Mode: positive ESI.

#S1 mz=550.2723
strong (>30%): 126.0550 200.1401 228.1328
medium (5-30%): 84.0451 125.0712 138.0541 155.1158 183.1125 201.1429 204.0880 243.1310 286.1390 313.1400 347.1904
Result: Ion C22H40N5O11+, likely [M+H]+ of C22H39N5O11; structure open. It comes off at 51 s.
Fragment ions: 84.0451 = C4H6NO+ | 125.0712 = C6H9N2O+ | 126.0550 = C6H8NO2+ | 138.0541 = C7H8NO2+ | 183.1125 = C9H15N2O2+ | 200.1401 = C9H18N3O2+ | 204.0880 = C9H10N5O+ | 286.1390 = C12H20N3O5+ | 313.1400 = C14H21N2O6+
Candidates for C22H39N5O11 [M+H]+, with the chance of each: CC(=O)NC1C(OC(C)C(NC(=O)C(CC(C)C)NC(=O)C(N)CC(N)=O)C(=O)O)OC(CO)C(O)C1O (in silico) (0.07) | CC(=O)NC1C(NC(=O)CC(N)C(=O)NC(CC(C)C)C(=O)NC(C(=O)O)C(C)O)OC(CO)C(O)C1O (in silico) (0.07) | CCC(C)C(NC(=O)C(N)CC(N)=O)C(=O)NC(C(=O)O)C(C)OC1OC(CO)C(O)C(O)C1NC(C)=O (in silico) (0.03) | not listed (0.83)

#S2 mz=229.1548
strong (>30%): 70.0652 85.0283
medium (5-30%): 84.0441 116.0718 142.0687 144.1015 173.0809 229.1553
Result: The ion is C11H21N2O3+. It comes off at 58 s.
Fragment ions: 70.0652 = C4H8N+ (loss of C7H13NO3) | 84.0441 = C4H6NO+ (loss of C7H15NO2) | 85.0283 = C4H5O2+ (loss of C7H16N2O) | 144.1015 = C7H14NO2+ (loss of C4H7NO) | 229.1553 = precursor

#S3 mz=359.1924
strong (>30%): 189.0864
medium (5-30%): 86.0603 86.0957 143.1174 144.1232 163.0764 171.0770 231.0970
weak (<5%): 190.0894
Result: Ion C15H27N4O6+, likely [M+H]+ of C15H26N4O6; structure open. Class: Carboxylic acids and derivatives. It comes off at 68 s.
Fragment ions: 86.0603 = C4H8NO+ | 86.0957 = C5H12N+ | 143.1174 = C7H15N2O+ | 171.0770 = C7H11N2O3+ (loss of C8H16N2O3) | 189.0864 = C7H13N2O4+ (loss of C8H14N2O2) | 231.0970 = C9H15N2O5+ (loss of C6H12N2O)
Candidates for C15H26N4O6 [M+H]+, with the chance of each: CC(C)CC(NC(=O)CN)C(=O)N1CC(O)CC1C(=O)NCC(=O)O (in silico) (0.10) | CCC(C)C(NC(=O)CN)C(=O)N1CC(O)CC1C(=O)NCC(=O)O (in silico) (0.04) | not listed (0.86)

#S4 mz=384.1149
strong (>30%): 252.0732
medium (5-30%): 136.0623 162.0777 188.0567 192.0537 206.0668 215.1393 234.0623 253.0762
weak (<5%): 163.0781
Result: [M+H]+ of S-N6-succinyladenosine (C14H17N5O8); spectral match. O=C(O)CC(Nc1ncnc2c1ncn2C1OC(CO)C(O)C1O)C(=O)O. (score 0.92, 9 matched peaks). It comes off at 92 s.
Fragment ions: 136.0623 = C5H6N5+ protonated adenine | 162.0777 = C7H8N5+ | 188.0567 = C8H6N5O+ (loss of C6H12O7) | 192.0537 = C9H8N2O3+• | 234.0623 = C9H8N5O3+ (loss of C5H10O5) | 252.0732 = C9H10N5O4+ (*n1cnc2c(NC(CC(=O)O)C(=O)O)ncnc21)

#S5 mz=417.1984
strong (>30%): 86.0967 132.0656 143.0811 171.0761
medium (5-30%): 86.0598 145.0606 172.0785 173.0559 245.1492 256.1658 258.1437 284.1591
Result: Ion C17H29N4O8+, likely [M+H]+ of C17H28N4O8; structure open. It comes off at 141 s.
Fragment ions: 86.0598 = C4H8NO+ | 86.0967 = C5H12N+ | 132.0656 = C5H10NO3+ | 143.0811 = C6H11N2O2+ | 145.0606 = C5H9N2O3+ | 171.0761 = C7H11N2O3+ | 173.0559 = C6H9N2O4+ | 245.1492 = C11H21N2O4+ (loss of C6H8N2O4) | 256.1658 = C12H22N3O3+ (loss of C5H7NO5)
Candidates for C17H28N4O8 [M+H]+, with the chance of each: CC(C)CC(NC(=O)CNC(=O)C(N)CC(=O)O)C(=O)N1CC(O)CC1C(=O)O (in silico) (0.07) | CCC(C)C(NC(=O)C(CC(=O)O)NC(=O)CN)C(=O)N1CC(O)CC1C(=O)O (in silico) (0.04) | not listed (0.89)

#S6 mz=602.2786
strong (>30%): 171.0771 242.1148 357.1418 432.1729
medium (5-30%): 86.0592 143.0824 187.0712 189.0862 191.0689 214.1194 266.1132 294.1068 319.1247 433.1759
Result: Ion C24H40N7O11+, likely [M+H]+ of C24H39N7O11; structure open. It comes off at 151 s.
Fragment ions: 86.0592 = C4H8NO+ | 143.0824 = C6H11N2O2+ | 171.0771 = C7H11N2O3+ | 187.0712 = C7H11N2O4+ | 189.0862 = C7H13N2O4+ | 191.0689 = C9H9N3O2+• | 214.1194 = C9H16N3O3+ | 242.1148 = C11H12N7+ | 266.1132 = C12H16N3O4+ | 319.1247 = C11H19N4O7+ | 357.1418 = C16H23NO8+• | 432.1729 = C16H26N5O9+ (loss of C8H14N2O2)

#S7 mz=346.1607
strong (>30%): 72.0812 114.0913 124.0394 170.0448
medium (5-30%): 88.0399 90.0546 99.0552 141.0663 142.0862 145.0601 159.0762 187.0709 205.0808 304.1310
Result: Ion C14H24N3O7+, likely [M+H]+ of C14H23N3O7; structure open. It comes off at 153 s.
Fragment ions: 72.0812 = C4H10N+ | 88.0399 = C3H6NO2+ | 90.0546 = C3H8NO2+ | 99.0552 = C4H7N2O+ | 114.0913 = C6H12NO+ | 124.0394 = C6H6NO2+ | 141.0663 = C6H9N2O2+ | 142.0862 = C7H12NO2+ | 145.0601 = C5H9N2O3+ | 159.0762 = C6H11N2O3+ (loss of C8H13NO4) | 170.0448 = C7H8NO4+ (loss of C7H16N2O3) | 187.0709 = C7H11N2O4+ (loss of C7H13NO3)
Candidates for C14H23N3O7 [M+H]+, with the chance of each: CC(=O)NC(C(=O)NC(CC(=O)O)C(=O)NC(C)C(=O)O)C(C)C (in silico) (0.22) | CC(=O)NC(C(=O)NC(C)C(=O)NC(CC(=O)O)C(=O)O)C(C)C (0.03) | not listed (0.75)

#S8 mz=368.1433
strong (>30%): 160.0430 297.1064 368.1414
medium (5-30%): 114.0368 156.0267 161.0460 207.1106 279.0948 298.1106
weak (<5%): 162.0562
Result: Ion C14H23N3NaO7+, likely [M+Na]+ of C14H23N3O7; structure open. Another ion of the same compound would help confirm this. It comes off at 153 s.
Fragment ions: 156.0267 = C4H7NNaO4+ | 207.1106 = C9H16N2NaO2+ (loss of C5H7NO5) | 279.0948 = C11H16N2NaO5+ (loss of C3H7NO2) | 297.1064 = C11H18N2NaO6+ (loss of C3H5NO) | 368.1414 = precursor

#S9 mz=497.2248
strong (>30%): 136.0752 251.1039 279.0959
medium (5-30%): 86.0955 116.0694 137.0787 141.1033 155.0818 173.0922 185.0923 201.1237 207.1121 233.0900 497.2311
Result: Ion C22H33N4O9+, likely [M+H]+ of C22H32N4O9; structure open. It comes off at 158 s.
Fragment ions: 86.0955 = C5H12N+ | 136.0752 = C8H10NO+ | 155.0818 = C7H11N2O2+ | 173.0922 = C7H13N2O3+ | 185.0923 = C8H13N2O3+ | 201.1237 = C9H17N2O3+ | 207.1121 = C11H15N2O2+

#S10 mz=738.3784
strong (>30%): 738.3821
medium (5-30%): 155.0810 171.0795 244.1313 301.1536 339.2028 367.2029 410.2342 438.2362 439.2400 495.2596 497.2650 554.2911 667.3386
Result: No confident match or formula. It comes off at 163 s.

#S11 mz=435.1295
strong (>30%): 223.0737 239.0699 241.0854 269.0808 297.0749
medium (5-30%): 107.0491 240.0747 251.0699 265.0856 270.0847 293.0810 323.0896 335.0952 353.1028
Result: Ion C21H23O10+, likely [M+H]+ of C21H22O10; structure open. It comes off at 166 s.
Fragment ions: 107.0491 = C7H7O+ | 239.0699 = C15H11O3+ (loss of C6H12O7) | 241.0854 = C15H13O3+ (loss of C6H10O7) | 251.0699 = C16H11O3+ (loss of C5H12O7) | 265.0856 = C17H13O3+ (loss of C4H10O7) | 269.0808 = C16H13O4+ (loss of C5H10O6) | 293.0810 = C18H13O4+ (loss of C3H10O6) | 297.0749 = C17H13O5+ (loss of C4H10O5) | 353.1028 = C20H17O6+ (loss of CH6O4)
Candidates for C21H22O10 [M+H]+, with the chance of each: O=C1c2ccc(O)c(C3OC(CO)C(O)C(O)C3O)c2OC1(O)Cc1ccc(O)cc1 (0.24) | not listed (0.76)

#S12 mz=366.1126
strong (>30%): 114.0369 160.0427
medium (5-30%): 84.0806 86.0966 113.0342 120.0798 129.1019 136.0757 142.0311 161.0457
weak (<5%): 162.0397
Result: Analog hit: Phenethicillin | CC(Oc1ccccc1)C(=O)NC1C(=O)N2C1SC(C)(C)C2C(=O)O | [M+H]+ | delta +0.9952 | +N -CH. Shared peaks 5, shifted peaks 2. Ion C16H20N3O5S+, neutral C16H19N3O5S. The scaffold is a hypothesis. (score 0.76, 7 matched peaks). It comes off at 188 s.
Fragment ions: 113.0342 = C4H5N2O2+ | 114.0369 = C5H8NS+ | 142.0311 = C6H8NOS+ | 160.0427 = C6H10NO2S+ | 162.0397 = C5H8NO5+

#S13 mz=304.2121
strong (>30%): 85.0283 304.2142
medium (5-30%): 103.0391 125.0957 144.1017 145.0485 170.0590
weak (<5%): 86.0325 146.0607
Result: Fragments are those of a acylcarnitine. Mass fits CAR 8:0;O, C15H29NO5, as [M+H]+. It comes off at 210 s.
Fragment ions: 85.0283 = C4H5O2+ | 103.0391 = C4H7O3+ | 125.0957 = C8H13O+ (loss of C7H17NO4) | 144.1017 = C7H14NO2+ (loss of C8H16O3) | 146.0607 = C9H8NO+ (loss of C6H22O4) | 304.2142 = precursor

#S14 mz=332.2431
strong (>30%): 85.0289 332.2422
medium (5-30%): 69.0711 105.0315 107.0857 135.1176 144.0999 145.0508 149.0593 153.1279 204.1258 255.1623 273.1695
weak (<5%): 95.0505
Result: The ion is C17H34NO5+. It comes off at 262 s.
Fragment ions: 85.0289 = C4H5O2+ | 107.0857 = C8H11+ | 135.1176 = C10H15+ (loss of C7H19NO5) | 149.0593 = C9H9O2+ (loss of C8H25NO3) | 153.1279 = C10H17O+ (loss of C7H17NO4) | 273.1695 = C14H25O5+ (loss of C3H9N) | 332.2422 = precursor

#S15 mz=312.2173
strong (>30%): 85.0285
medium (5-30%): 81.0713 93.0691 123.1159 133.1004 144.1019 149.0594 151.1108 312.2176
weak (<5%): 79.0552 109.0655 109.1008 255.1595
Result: The ion is C17H30NO4+. It comes off at 264 s.
Fragment ions: 79.0552 = C6H7+ | 85.0285 = C4H5O2+ | 93.0691 = C7H9+ | 109.0655 = C7H9O+ | 109.1008 = C8H13+ | 123.1159 = C9H15+ (loss of C8H15NO4) | 133.1004 = C10H13+ (loss of C7H17NO4) | 144.1019 = C7H14NO2+ (loss of C10H16O2) | 149.0594 = C9H9O2+ (loss of C8H21NO2) | 151.1108 = C10H15O+ (loss of C7H15NO3) | 255.1595 = C14H23O4+ (loss of C3H7N) | 312.2176 = precursor

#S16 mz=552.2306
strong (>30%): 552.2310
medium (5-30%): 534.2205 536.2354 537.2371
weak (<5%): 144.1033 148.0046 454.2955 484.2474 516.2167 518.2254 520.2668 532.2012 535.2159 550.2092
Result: Not annotated. It comes off at 275 s.

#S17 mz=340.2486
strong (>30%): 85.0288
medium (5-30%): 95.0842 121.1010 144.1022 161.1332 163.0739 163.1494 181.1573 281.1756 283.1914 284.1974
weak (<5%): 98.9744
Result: acylcarnitine; CAR 12:2; C19H33NO4; [M+H]+. Double-bond position and branching are not determined. It comes off at 312 s.
Fragment ions: 85.0288 = C4H5O2+ | 121.1010 = C9H13+ | 144.1022 = C7H14NO2+ (loss of C12H20O2) | 161.1332 = C12H17+ (loss of C7H17NO4) | 281.1756 = C16H25O4+ (loss of C3H9N)

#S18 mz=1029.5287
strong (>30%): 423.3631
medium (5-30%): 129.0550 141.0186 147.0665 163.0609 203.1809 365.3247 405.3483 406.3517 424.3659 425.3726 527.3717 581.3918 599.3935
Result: Pisumsaponin I, CC1OC(OC2C(OC3C(OC4CCC5(C)C(CCC6(C)C5CC=C5C7CC(C)(C)CC(OC(=O)CC(=O)O)C7(C)CCC56C)C4(C)CO)OC(C(=O)O)C(O)C3O)OC(CO)C(O)C2O)C(O)C(O)C1O or a close isomer (C51H80O21, [M+H]+). It comes off at 314 s.
Fragment ions: 129.0550 = C6H9O3+ | 141.0186 = C6H5O4+ | 163.0609 = C6H11O5+ | 423.3631 = C30H47O+ | 599.3935 = C36H55O7+
Candidates for C51H80O21 [M+H]+, with the chance of each: 3-(4'O-Malonyl)Rha(1-2)Gal(1-2)GluA-Soyasaponenol B( NMR), CC1OC(OC2C(OC3C(OC4CCC5(C)C(CCC6(C)C5CC=C5C7CC(C)(C)CC(O)C7(C)CCC56C)C4(C)CO)OC(C(=O)O)C(O)C3O)OC(CO)C(O)C2O)C(O)C(O)C1OC(=O)CC(=O)O (0.30) | Pisumsaponin I, CC1OC(OC2C(OC3C(OC4CCC5(C)C(CCC6(C)C5CC=C5C7CC(C)(C)CC(OC(=O)CC(=O)O)C7(C)CCC56C)C4(C)CO)OC(C(=O)O)C(O)C3O)OC(CO)C(O)C2O)C(O)C(O)C1O (0.15) | not listed (0.55)

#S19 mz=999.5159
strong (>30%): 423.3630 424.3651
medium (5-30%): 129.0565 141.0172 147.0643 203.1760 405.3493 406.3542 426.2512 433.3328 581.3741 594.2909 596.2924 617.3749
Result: Not annotated. It comes off at 319 s.

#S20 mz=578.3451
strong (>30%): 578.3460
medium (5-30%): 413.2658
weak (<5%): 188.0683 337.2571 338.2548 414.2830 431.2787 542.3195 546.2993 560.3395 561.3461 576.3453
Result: Phe-CA, CC(CCC(=O)NC(Cc1ccccc1)C(=O)O)C1CCC2C3C(O)CC4CC(O)CCC4(C)C3CC(O)C12C or a close isomer (C33H49NO6, [M+Na]+). It comes off at 344 s.
Fragment ions: 188.0683 = C9H11NNaO2+ | 413.2658 = C24H38NaO4+ (loss of C9H11NO2) | 414.2830 = C20H41NNaO6+ (loss of C13H8) | 431.2787 = C26H39O5+ (loss of C7H10NNaO) | 578.3460 = precursor
Candidates for C33H49NO6 [M+Na]+, with the chance of each: Phe-CA, CC(CCC(=O)NC(Cc1ccccc1)C(=O)O)C1CCC2C3C(O)CC4CC(O)CCC4(C)C3CC(O)C12C (0.26) | not listed (0.74)

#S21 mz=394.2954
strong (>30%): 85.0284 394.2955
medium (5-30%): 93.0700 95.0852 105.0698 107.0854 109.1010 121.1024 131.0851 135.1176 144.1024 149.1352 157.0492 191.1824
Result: The ion is C23H40NO4+. It comes off at 356 s.
Fragment ions: 85.0284 = C4H5O2+ | 93.0700 = C7H9+ | 95.0852 = C7H11+ | 105.0698 = C8H9+ | 107.0854 = C8H11+ | 109.1010 = C8H13+ | 131.0851 = C10H11+ | 135.1176 = C10H15+ | 144.1024 = C7H14NO2+ | 157.0492 = C7H9O4+ | 394.2955 = precursor

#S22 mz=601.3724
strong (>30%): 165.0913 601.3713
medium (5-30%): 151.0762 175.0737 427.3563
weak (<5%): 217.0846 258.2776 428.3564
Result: Ion C33H54NaO8+, likely [M+Na]+ of C33H54O8; structure open. Another ion of the same compound would help confirm this. It comes off at 359 s.
Fragment ions: 151.0762 = C9H11O2+ | 165.0913 = C10H13O2+ | 175.0737 = C9H12NaO2+ | 427.3563 = C29H47O2+ (loss of C4H7NaO6) | 601.3713 = precursor

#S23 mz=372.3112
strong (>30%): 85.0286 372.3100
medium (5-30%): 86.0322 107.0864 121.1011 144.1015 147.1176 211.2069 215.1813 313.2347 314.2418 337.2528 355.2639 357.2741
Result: The ion is C21H42NO4+. It comes off at 369 s.
Fragment ions: 85.0286 = C4H5O2+ | 107.0864 = C8H11+ | 121.1011 = C9H13+ | 144.1015 = C7H14NO2+ | 147.1176 = C11H15+ | 372.3100 = precursor

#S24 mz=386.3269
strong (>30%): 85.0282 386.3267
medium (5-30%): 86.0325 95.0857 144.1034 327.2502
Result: The ion is C22H44NO4+. Class: Fatty Acyls. It comes off at 377 s.
Fragment ions: 85.0282 = C4H5O2+ | 95.0857 = C7H11+ | 386.3267 = precursor

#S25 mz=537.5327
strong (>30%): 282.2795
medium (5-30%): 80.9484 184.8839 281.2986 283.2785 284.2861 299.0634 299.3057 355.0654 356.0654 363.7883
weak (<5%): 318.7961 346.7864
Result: Not annotated. It comes off at 572 s.

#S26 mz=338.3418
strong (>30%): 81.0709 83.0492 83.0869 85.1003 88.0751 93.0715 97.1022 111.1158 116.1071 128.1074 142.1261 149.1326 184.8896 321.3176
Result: The ion is C22H44NO+. It comes off at 593 s.
Fragment ions: 81.0709 = C6H9+ | 83.0492 = C5H7O+ | 85.1003 = C6H13+ | 88.0751 = C4H10NO+ | 111.1158 = C8H15+ | 116.1071 = C6H14NO+ | 128.1074 = C7H14NO+ | 149.1326 = C11H17+ (loss of C11H27NO)
Candidates for C22H43NO [M+H]+, with the chance of each: N-Cyclohexanecarbonylpentadecylamine, NCCCCCCCCCCCCCCCC(=O)C1CCCCC1 (0.10) | not listed (0.90)

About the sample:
Organism or sample type: Acinonyx jubatus
Instrument: maXis
Study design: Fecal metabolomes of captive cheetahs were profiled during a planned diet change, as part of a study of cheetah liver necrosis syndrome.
Run details: extract: 50% methanol; method: C18 UHPLC, maXis Q-TOF, positive mode; material: feces; treatment: beef-only diet
Title: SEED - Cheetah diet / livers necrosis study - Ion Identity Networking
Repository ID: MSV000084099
